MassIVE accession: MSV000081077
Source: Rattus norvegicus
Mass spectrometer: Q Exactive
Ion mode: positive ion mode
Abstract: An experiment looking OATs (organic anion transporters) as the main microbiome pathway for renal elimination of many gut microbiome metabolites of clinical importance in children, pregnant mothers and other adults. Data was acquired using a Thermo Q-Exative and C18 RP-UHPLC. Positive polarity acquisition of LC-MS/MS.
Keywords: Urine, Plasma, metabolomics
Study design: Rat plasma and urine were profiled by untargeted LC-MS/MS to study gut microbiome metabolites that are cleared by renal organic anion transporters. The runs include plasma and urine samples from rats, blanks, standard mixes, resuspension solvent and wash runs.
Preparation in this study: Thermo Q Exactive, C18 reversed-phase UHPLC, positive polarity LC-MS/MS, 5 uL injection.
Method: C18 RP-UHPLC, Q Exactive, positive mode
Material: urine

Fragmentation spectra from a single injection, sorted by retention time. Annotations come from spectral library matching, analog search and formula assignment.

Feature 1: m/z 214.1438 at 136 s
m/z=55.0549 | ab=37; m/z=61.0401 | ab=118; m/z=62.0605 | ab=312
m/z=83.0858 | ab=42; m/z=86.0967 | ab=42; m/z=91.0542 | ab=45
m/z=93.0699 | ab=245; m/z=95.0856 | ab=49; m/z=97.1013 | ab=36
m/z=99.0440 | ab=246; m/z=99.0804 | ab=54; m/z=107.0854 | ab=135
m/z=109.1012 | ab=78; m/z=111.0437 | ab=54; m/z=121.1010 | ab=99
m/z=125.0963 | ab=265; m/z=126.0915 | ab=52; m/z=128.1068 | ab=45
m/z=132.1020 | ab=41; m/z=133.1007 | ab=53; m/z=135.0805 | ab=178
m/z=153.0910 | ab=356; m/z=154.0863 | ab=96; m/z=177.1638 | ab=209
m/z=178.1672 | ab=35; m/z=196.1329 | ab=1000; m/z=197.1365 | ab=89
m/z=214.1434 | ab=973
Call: The ion is C11H20NO3+.
Fragment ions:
- 214.1434 = precursor
- 196.1329 = C11H18NO2+ loss of H2O
- 154.0863 = C8H12NO2+ loss of C3H8O
- 153.0910 = C9H13O2+ loss of C2H7NO
- 135.0805 = C9H11O+ loss of C2H9NO2
- 133.1007 = C10H13+ loss of CH7NO3
- 132.1020 = C6H14NO2+ loss of C5H6O
- 128.1068 = C7H14NO+ loss of C4H6O2
- 126.0915 = C7H12NO+ loss of C4H8O2
- 125.0963 = C8H13O+ loss of C3H7NO2
- 121.1010 = C9H13+ loss of C2H7NO3
- 111.0437 = C6H7O2+
- 109.1012 = C8H13+
- 107.0854 = C8H11+
- 99.0804 = C6H11O+
- 99.0440 = C5H7O2+
- 95.0856 = C7H11+
- 93.0699 = C7H9+
- 91.0542 = C7H7+
- 86.0967 = C5H12N+
- 83.0858 = C6H11+
- 62.0605 = C2H8NO+

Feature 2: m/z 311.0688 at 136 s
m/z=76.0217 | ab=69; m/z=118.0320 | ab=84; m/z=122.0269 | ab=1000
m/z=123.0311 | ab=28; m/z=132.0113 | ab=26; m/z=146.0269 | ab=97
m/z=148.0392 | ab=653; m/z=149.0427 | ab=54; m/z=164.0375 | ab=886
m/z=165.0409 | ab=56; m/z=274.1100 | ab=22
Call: C13H15N2O5S+; most likely C13H14N2O5S as [M+H]+. No structure assigned. Class: Carboxylic acids and derivatives.
Fragment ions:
- 164.0375 = C5H10NO3S+
- 148.0392 = C8H6NO2+
- 146.0269 = C5H8NO2S+
- 122.0269 = C3H8NO2S+
- 118.0320 = C4H8NOS+
- 76.0217 = C2H6NS+

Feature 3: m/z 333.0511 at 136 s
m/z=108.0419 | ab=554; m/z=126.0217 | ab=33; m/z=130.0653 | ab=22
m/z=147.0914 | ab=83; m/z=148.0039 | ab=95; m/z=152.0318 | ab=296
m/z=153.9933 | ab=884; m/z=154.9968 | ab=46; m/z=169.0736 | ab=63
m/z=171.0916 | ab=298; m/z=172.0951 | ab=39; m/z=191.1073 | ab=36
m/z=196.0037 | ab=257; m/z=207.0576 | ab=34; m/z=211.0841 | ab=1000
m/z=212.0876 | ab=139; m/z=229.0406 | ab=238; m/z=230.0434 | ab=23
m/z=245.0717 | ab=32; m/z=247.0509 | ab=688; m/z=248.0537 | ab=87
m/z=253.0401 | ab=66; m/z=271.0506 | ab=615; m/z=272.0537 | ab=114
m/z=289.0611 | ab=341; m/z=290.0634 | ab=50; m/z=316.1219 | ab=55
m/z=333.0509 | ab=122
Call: C13H14N2NaO5S+; most likely C13H14N2O5S as [M+Na]+. No structure assigned.
Fragment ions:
- 333.0509 = precursor
- 289.0611 = C12H14N2NaO3S+ loss of CO2
- 271.0506 = C12H12N2NaO2S+ loss of CH2O3
- 253.0401 = C12H10N2NaOS+ loss of CH4O4
- 247.0509 = C10H12N2NaO2S+ loss of C3H2O3
- 229.0406 = C10H10N2NaOS+
- 211.0841 = C11H12N2NaO+
- 171.0916 = C11H11N2+
- 169.0736 = C9H10N2Na+
- 153.9933 = C4H5NNaO2S+
- 152.0318 = C5H7NNaO3+
- 148.0039 = C2H7NNaO3S+
- 147.0914 = C9H11N2+
- 108.0419 = C4H7NNaO+

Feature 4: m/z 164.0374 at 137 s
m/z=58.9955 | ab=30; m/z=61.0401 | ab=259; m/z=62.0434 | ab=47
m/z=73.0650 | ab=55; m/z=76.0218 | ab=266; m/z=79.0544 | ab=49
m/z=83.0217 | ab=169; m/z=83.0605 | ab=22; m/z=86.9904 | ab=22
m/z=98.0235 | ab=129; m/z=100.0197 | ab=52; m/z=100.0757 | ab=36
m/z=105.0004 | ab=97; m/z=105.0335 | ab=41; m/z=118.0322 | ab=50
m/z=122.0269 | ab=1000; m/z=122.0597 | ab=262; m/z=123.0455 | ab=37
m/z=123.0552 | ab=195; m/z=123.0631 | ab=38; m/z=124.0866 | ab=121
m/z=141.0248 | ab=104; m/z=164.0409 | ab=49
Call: C5H10NO3S+; most likely C5H9NO3S as [M+H]+. No structure assigned. Class: Carboxylic acids and derivatives.
Fragment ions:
- 122.0269 = C3H8NO2S+ loss of C2H2O
- 118.0322 = C4H8NOS+ loss of CH2O2
- 105.0004 = C3H5O2S+ loss of C2H5NO
- 98.0235 = C4H4NO2+ loss of CH6OS
- 76.0218 = C2H6NS+ loss of C3H4O3
- 73.0650 = C4H9O+ loss of CHNO2S
Structure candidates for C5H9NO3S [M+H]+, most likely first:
- N-acetyl-l-cysteine, CC(=O)NC(CS)C(=O)O: 0.23
- other: 0.77

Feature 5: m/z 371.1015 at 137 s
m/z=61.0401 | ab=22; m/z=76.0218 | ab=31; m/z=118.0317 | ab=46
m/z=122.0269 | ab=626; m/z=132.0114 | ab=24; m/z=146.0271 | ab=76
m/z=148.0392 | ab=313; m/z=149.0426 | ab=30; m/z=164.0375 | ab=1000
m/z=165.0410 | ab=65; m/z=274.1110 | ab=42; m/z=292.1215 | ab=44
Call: No confident match or formula.

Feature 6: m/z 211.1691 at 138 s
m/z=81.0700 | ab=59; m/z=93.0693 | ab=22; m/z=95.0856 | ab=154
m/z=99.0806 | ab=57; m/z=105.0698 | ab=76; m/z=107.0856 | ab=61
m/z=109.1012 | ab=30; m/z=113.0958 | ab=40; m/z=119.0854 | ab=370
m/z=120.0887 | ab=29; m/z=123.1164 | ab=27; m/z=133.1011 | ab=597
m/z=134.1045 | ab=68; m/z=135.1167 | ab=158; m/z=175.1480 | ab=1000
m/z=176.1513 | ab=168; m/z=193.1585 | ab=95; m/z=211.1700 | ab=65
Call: C13H23O2+; most likely C13H22O2 as [M+H]+. No structure assigned.
Fragment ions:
- 211.1700 = precursor
- 193.1585 = C13H21O+ loss of H2O
- 175.1480 = C13H19+ loss of 2 H2O
- 135.1167 = C10H15+ loss of C3H8O2
- 133.1011 = C10H13+ loss of C3H10O2
- 113.0958 = C7H13O+ loss of C6H10O
- 107.0856 = C8H11+
- 105.0698 = C8H9+
- 99.0806 = C6H11O+
- 95.0856 = C7H11+
- 81.0700 = C6H9+

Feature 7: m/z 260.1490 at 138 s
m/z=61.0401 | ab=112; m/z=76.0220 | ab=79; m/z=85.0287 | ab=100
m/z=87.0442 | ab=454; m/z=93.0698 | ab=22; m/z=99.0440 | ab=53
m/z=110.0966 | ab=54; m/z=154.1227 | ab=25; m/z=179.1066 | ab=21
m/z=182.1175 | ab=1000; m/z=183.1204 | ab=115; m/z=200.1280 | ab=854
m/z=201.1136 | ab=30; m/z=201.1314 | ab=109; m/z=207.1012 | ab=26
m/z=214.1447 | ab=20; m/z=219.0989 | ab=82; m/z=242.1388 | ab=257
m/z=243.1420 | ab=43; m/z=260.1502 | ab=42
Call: The ion is C12H22NO5+.
Fragment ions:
- 260.1502 = precursor
- 242.1388 = C12H20NO4+ loss of H2O
- 200.1280 = C10H18NO3+ loss of C2H4O2
- 182.1175 = C10H16NO2+ loss of C2H6O3
- 110.0966 = C7H12N+
- 99.0440 = C5H7O2+
- 87.0442 = C4H7O2+
- 85.0287 = C4H5O2+

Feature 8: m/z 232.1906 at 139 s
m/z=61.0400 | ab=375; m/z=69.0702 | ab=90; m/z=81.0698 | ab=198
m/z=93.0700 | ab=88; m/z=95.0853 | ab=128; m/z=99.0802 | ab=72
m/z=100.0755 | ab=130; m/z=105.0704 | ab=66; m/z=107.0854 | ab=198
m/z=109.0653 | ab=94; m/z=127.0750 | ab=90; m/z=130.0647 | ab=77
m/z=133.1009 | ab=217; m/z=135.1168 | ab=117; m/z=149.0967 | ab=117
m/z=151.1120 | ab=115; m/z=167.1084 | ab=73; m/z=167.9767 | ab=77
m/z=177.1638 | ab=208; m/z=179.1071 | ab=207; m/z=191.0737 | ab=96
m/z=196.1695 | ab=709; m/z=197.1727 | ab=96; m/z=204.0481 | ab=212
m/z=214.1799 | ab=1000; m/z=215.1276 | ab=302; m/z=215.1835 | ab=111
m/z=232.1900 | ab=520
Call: The ion is C12H26NO3+.
Fragment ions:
- 232.1900 = precursor
- 214.1799 = C12H24NO2+ loss of H2O
- 196.1695 = C12H22NO+ loss of 2 H2O
- 151.1120 = C10H15O+ loss of C2H11NO2
- 135.1168 = C10H15+ loss of C2H11NO3
- 133.1009 = C10H13+ loss of C2H13NO3
- 127.0750 = C7H11O2+
- 109.0653 = C7H9O+
- 107.0854 = C8H11+
- 105.0704 = C8H9+
- 100.0755 = C5H10NO+
- 99.0802 = C6H11O+
- 95.0853 = C7H11+
- 93.0700 = C7H9+
- 81.0698 = C6H9+
- 69.0702 = C5H9+

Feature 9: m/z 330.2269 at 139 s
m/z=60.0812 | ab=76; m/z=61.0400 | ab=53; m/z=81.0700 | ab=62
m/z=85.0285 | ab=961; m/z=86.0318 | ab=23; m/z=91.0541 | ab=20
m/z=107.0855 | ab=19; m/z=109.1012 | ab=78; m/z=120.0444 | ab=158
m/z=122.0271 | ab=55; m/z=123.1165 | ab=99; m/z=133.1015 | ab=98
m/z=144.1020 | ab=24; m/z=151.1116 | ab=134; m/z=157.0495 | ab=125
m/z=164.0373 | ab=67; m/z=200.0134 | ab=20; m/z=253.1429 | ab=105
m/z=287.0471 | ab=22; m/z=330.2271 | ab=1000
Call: CAR 10:1;O, C17H31NO5, [M+H]+; acylcarnitine by its class-specific fragments.
Fragment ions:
- 330.2271 = precursor
- 253.1429 = C14H21O4+ loss of C3H11NO
- 157.0495 = C7H9O4+
- 151.1116 = C10H15O+
- 133.1015 = C10H13+
- 123.1165 = C9H15+
- 120.0444 = C7H6NO+
- 109.1012 = C8H13+
- 85.0285 = C4H5O2+
- 81.0700 = C6H9+
- 60.0812 = C3H10N+

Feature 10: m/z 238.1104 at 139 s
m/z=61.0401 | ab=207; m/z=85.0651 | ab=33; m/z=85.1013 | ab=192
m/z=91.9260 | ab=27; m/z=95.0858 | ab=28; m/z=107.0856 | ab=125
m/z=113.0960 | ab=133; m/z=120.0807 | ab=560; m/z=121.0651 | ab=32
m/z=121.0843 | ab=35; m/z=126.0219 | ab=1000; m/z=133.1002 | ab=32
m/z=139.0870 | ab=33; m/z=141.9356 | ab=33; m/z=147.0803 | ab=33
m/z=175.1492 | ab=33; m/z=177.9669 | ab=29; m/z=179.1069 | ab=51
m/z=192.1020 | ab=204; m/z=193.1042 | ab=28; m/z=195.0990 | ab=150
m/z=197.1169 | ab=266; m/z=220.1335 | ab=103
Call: C9H20NO4S+; most likely C9H19NO4S as [M+H]+. No structure assigned. Class: Fatty Acyls.
Fragment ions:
- 126.0219 = C2H8NO3S+
- 120.0807 = C8H10N+
- 113.0960 = C7H13O+
- 107.0856 = C8H11+
- 85.1013 = C6H13+
Structure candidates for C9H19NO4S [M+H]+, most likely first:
- Tau-C7:0, CCCCCCC(=O)NCCS(=O)(=O)O (in silico): 0.12
- other: 0.88

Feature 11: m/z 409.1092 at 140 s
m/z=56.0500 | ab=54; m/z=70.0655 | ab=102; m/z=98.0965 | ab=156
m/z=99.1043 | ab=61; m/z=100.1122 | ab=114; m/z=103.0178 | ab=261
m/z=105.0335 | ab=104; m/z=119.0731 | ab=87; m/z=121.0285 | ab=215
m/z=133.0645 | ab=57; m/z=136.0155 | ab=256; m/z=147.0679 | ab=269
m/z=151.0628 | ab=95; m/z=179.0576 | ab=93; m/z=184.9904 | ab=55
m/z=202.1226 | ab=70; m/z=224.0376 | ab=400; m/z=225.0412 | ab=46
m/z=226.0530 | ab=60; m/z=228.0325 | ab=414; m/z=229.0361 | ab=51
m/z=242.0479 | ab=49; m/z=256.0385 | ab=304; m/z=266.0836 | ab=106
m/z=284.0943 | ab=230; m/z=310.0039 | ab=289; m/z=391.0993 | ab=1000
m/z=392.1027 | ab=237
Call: C15H25N2O7S2+; most likely C15H24N2O7S2 as [M+H]+. No structure assigned. Class: Benzene and substituted derivatives.
Fragment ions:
- 391.0993 = C15H23N2O6S2+ loss of H2O
- 310.0039 = C9H12NO7S2+ loss of C6H13N
- 284.0943 = C13H18NO4S+
- 266.0836 = C13H16NO3S+
- 242.0479 = C10H12NO4S+
- 228.0325 = C9H10NO4S+
- 226.0530 = C10H12NO3S+
- 224.0376 = C10H10NO3S+
- 202.1226 = C13H16NO+
- 184.9904 = C7H5O4S+
- 147.0679 = C9H9NO+•
- 136.0155 = C7H4O3+•
- 133.0645 = C9H9O+
- 121.0285 = C7H5O2+
- 105.0335 = C7H5O+
- 100.1122 = C6H14N+
- 98.0965 = C6H12N+
- 70.0655 = C4H8N+
- 56.0500 = C3H6N+

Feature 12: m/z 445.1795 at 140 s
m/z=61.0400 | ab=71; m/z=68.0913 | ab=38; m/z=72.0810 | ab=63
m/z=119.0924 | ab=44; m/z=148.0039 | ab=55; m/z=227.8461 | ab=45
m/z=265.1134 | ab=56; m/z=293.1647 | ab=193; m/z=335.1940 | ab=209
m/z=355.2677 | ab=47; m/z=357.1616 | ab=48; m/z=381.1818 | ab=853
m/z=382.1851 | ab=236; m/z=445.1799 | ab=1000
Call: Not annotated.

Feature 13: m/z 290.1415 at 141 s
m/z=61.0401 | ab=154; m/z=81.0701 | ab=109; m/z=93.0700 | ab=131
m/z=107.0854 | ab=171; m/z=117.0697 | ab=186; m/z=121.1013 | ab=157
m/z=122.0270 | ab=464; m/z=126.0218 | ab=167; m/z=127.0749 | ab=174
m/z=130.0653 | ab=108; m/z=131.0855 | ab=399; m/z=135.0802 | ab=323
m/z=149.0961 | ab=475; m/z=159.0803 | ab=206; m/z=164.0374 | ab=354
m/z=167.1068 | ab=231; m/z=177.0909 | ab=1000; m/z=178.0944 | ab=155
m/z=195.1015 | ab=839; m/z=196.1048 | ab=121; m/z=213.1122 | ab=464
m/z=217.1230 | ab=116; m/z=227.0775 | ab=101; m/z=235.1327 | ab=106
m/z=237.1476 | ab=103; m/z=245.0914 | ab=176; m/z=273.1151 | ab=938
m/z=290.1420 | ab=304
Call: The ion is best explained as C13H24NO4S+.
Fragment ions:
- 290.1420 = precursor
- 273.1151 = C13H21O4S+ loss of NH3
- 213.1122 = C11H17O4+ loss of C2H7NS
- 195.1015 = C11H15O3+ loss of C2H9NOS
- 177.0909 = C11H13O2+
- 167.1068 = C10H15O2+
- 164.0374 = C5H10NO3S+
- 159.0803 = C11H11O+
- 149.0961 = C10H13O+
- 135.0802 = C9H11O+
- 131.0855 = C10H11+
- 127.0749 = C7H11O2+
- 121.1013 = C9H13+
- 117.0697 = C9H9+
- 107.0854 = C8H11+
- 93.0700 = C7H9+
- 81.0701 = C6H9+

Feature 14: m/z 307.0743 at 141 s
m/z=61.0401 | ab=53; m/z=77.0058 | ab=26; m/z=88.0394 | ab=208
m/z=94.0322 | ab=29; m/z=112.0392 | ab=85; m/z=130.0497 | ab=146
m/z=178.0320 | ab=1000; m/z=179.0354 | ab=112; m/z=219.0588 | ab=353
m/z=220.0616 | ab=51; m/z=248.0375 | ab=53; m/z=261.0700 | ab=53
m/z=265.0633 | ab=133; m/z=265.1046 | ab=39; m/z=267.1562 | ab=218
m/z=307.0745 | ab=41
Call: C14H15N2O4S+; most likely C14H14N2O4S as [M+H]+. No structure assigned. Class: Carboxylic acids and derivatives.
Fragment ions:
- 307.0745 = precursor
- 265.0633 = C12H13N2O3S+ loss of C2H2O
- 261.0700 = C13H13N2O2S+ loss of CH2O2
- 248.0375 = C12H10NO3S+ loss of C2H5NO
- 219.0588 = C11H11N2OS+ loss of C3H4O3
- 178.0320 = C9H8NOS+
- 130.0497 = C5H8NO3+
- 112.0392 = C5H6NO2+
- 88.0394 = C3H6NO2+

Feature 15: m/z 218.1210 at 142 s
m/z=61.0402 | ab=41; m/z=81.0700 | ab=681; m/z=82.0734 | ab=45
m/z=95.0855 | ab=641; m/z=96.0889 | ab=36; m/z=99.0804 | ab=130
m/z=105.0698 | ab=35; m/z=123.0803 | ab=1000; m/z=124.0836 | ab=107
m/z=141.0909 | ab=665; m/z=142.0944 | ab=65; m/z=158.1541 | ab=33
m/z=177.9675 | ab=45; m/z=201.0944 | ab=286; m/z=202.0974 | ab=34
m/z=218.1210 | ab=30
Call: Ion formula probably C10H20NO2S+.
Fragment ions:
- 218.1210 = precursor
- 201.0944 = C10H17O2S+ loss of NH3
- 141.0909 = C8H13O2+ loss of C2H7NS
- 123.0803 = C8H11O+ loss of C2H9NOS
- 99.0804 = C6H11O+
- 95.0855 = C7H11+
- 81.0700 = C6H9+

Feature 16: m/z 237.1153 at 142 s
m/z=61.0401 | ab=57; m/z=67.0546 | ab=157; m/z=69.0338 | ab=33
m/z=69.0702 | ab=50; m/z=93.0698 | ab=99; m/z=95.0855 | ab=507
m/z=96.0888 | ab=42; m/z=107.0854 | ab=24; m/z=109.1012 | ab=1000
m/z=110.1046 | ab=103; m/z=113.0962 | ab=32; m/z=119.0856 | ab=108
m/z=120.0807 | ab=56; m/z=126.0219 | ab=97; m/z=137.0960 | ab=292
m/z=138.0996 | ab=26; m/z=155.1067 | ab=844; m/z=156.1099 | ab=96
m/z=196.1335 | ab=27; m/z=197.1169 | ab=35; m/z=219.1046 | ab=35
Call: C10H21O4S+; most likely C10H20O4S as [M+H]+. No structure assigned. Class: Hydroxy acids and derivatives.
Fragment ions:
- 155.1067 = C9H15O2+ loss of CH6O2S
- 137.0960 = C9H13O+
- 119.0856 = C9H11+
- 109.1012 = C8H13+
- 95.0855 = C7H11+
- 93.0698 = C7H9+
- 69.0702 = C5H9+
- 67.0546 = C5H7+
Structure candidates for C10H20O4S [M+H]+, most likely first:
- C[S+]([O-])CCCCCCC(O)CC(=O)O (in silico): 0.07
- C[S+]([O-])CCCCCC(O)CCC(=O)O (in silico): 0.04
- other: 0.89

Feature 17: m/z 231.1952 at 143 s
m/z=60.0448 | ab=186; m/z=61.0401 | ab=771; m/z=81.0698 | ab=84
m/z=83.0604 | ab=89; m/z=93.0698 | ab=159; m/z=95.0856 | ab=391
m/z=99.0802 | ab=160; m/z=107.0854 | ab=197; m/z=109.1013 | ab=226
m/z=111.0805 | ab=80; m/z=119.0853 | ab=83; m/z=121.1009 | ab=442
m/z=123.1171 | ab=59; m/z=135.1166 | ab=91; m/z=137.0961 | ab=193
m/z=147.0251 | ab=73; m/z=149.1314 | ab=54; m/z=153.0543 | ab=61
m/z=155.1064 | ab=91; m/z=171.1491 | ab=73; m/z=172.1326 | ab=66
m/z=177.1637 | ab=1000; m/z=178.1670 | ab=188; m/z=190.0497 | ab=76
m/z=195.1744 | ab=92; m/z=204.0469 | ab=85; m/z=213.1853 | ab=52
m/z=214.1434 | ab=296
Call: The ion is C13H27O3+.
Fragment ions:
- 213.1853 = C13H25O2+ loss of H2O
- 195.1744 = C13H23O+ loss of 2 H2O
- 177.1637 = C13H21+ loss of 3 H2O
- 149.1314 = C11H17+ loss of C2H10O3
- 135.1166 = C10H15+ loss of C3H12O3
- 123.1171 = C9H15+
- 121.1009 = C9H13+
- 119.0853 = C9H11+
- 111.0805 = C7H11O+
- 109.1013 = C8H13+
- 107.0854 = C8H11+
- 99.0802 = C6H11O+
- 95.0856 = C7H11+
- 93.0698 = C7H9+
- 81.0698 = C6H9+

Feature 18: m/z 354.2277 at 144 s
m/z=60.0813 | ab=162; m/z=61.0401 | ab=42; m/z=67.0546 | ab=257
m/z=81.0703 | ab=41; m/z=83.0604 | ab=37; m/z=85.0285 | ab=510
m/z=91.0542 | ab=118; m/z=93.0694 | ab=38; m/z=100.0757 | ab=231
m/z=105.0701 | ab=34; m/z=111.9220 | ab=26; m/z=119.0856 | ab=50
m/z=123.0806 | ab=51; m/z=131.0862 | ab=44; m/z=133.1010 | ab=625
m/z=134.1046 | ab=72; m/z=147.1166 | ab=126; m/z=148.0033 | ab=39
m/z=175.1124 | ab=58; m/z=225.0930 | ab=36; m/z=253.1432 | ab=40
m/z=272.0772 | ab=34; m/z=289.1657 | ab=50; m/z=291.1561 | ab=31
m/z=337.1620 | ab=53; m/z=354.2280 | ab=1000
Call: Fragments are those of a acylcarnitine. Mass fits CAR 12:3;O, C19H31NO5, as [M+H]+.
Fragment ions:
- 354.2280 = precursor
- 253.1432 = C14H21O4+
- 175.1124 = C12H15O+
- 147.1166 = C11H15+
- 133.1010 = C10H13+
- 131.0862 = C10H11+
- 123.0806 = C8H11O+
- 119.0856 = C9H11+
- 105.0701 = C8H9+
- 100.0757 = C5H10NO+
- 93.0694 = C7H9+
- 91.0542 = C7H7+
- 85.0285 = C4H5O2+
- 81.0703 = C6H9+
- 67.0546 = C5H7+
- 60.0813 = C3H10N+

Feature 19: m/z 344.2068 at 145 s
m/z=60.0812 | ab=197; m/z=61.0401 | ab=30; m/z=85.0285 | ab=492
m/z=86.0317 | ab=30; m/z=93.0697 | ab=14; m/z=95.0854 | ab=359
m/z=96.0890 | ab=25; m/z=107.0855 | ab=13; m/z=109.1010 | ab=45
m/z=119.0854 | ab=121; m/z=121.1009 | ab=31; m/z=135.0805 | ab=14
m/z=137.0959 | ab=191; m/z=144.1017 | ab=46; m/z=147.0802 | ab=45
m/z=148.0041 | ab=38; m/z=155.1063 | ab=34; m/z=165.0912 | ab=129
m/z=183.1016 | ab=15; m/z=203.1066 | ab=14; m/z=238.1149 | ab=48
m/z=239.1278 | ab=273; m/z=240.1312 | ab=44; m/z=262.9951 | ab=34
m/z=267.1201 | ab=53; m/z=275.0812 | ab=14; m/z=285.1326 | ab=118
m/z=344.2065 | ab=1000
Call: Lipid: CAR 10:2;O2 (C17H29NO6, [M+H]+).
Fragment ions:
- 344.2065 = precursor
- 285.1326 = C14H21O6+ loss of C3H9N
- 239.1278 = C13H19O4+
- 165.0912 = C10H13O2+
- 155.1063 = C9H15O2+
- 147.0802 = C10H11O+
- 144.1017 = C7H14NO2+
- 137.0959 = C9H13O+
- 121.1009 = C9H13+
- 119.0854 = C9H11+
- 109.1010 = C8H13+
- 95.0854 = C7H11+
- 85.0285 = C4H5O2+
- 60.0812 = C3H10N+

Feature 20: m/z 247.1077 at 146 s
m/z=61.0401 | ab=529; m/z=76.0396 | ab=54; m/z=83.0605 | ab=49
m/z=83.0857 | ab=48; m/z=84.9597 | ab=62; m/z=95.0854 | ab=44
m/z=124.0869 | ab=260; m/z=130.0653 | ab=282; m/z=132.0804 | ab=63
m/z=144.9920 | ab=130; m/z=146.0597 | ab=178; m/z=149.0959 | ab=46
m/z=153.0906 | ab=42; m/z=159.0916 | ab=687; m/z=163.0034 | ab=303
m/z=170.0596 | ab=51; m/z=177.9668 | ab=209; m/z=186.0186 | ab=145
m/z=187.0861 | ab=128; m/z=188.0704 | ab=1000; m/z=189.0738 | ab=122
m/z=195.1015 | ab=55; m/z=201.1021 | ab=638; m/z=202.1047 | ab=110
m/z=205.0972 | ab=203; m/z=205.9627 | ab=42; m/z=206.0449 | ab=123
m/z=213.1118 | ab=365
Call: Tentative: N-Acetyltryptophan (C13H14N2O3, [M+H]+), CC(=O)NC(Cc1c[nH]c2ccccc12)C(=O)O, or a close isomer. Class: Carboxylic acids and derivatives.
Fragment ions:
- 205.0972 = C11H13N2O2+ loss of C2H2O
- 201.1021 = C12H13N2O+ loss of CH2O2
- 188.0704 = C11H10NO2+ loss of C2H5NO
- 187.0861 = C11H11N2O+ loss of C2H4O2
- 170.0596 = C11H8NO+ loss of C2H7NO2
- 159.0916 = C10H11N2+ loss of C3H4O3
- 146.0597 = C9H8NO+
- 132.0804 = C9H10N+
- 130.0653 = C9H8N+

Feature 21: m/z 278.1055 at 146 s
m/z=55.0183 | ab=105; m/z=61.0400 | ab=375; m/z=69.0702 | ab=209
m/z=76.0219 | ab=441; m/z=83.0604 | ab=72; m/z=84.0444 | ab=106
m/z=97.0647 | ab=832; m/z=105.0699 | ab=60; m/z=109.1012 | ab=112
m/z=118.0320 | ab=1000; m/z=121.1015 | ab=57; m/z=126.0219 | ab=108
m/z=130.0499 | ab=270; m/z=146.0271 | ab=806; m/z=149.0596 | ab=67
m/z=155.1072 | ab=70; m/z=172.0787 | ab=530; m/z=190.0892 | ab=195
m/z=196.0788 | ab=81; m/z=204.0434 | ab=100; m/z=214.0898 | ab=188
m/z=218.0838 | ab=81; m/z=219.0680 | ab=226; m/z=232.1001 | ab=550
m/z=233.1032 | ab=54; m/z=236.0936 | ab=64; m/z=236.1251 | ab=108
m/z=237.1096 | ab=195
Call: C11H20NO5S+; most likely C11H19NO5S as [M+H]+. No structure assigned. Class: Carboxylic acids and derivatives.
Fragment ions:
- 232.1001 = C10H18NO3S+ loss of CH2O2
- 219.0680 = C9H15O4S+ loss of C2H5NO
- 218.0838 = C9H16NO3S+ loss of C2H4O2
- 214.0898 = C10H16NO2S+ loss of CH2O2 + H2O
- 196.0788 = C10H14NOS+ loss of CH6O4
- 190.0892 = C8H16NO2S+ loss of C3H4O3
- 172.0787 = C8H14NOS+
- 155.1072 = C9H15O2+
- 149.0596 = C9H9O2+
- 146.0271 = C5H8NO2S+
- 130.0499 = C5H8NO3+
- 126.0219 = C2H8NO3S+
- 121.1015 = C9H13+
- 118.0320 = C4H8NOS+
- 109.1012 = C8H13+
- 105.0699 = C8H9+
- 97.0647 = C6H9O+
- 84.0444 = C4H6NO+
- 76.0219 = C2H6NS+
- 69.0702 = C5H9+
- 55.0183 = C3H3O+
Structure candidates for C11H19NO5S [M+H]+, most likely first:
- 6-(2-acetamido-2-carboxyethyl)sulfanylhexanoic acid, CC(=O)NC(CSCCCCCC(=O)O)C(=O)O: 0.12
- CCCC(CC(=O)O)SCC(NC(C)=O)C(=O)O (in silico): 0.12
- other: 0.76

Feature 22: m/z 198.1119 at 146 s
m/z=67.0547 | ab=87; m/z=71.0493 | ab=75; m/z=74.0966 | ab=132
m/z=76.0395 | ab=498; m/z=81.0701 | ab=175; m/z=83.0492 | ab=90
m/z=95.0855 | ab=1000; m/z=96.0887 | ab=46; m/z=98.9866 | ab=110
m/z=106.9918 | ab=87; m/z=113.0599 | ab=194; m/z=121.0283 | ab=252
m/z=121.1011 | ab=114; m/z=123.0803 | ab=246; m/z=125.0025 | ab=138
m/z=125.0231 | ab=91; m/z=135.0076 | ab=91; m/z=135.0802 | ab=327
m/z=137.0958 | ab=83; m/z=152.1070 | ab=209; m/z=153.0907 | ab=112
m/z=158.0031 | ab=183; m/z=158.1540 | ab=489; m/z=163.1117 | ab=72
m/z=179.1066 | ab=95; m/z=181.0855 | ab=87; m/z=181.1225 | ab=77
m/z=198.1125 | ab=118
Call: The ion is C10H16NO3+. Class: Carboxylic acids and derivatives.
Fragment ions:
- 198.1125 = precursor
- 181.0855 = C10H13O3+ loss of NH3
- 153.0907 = C9H13O2+ loss of CH3NO
- 152.1070 = C9H14NO+ loss of CH2O2
- 137.0958 = C9H13O+ loss of CH3NO2
- 135.0802 = C9H11O+ loss of CH5NO2
- 125.0231 = C6H5O3+ loss of C4H11N
- 123.0803 = C8H11O+ loss of C2H5NO2
- 121.1011 = C9H13+ loss of CH3NO3
- 121.0283 = C7H5O2+ loss of C3H11NO
- 113.0599 = C6H9O2+ loss of C4H7NO
- 95.0855 = C7H11+
- 83.0492 = C5H7O+
- 81.0701 = C6H9+
- 76.0395 = C2H6NO2+
- 74.0966 = C4H12N+
- 71.0493 = C4H7O+
- 67.0547 = C5H7+
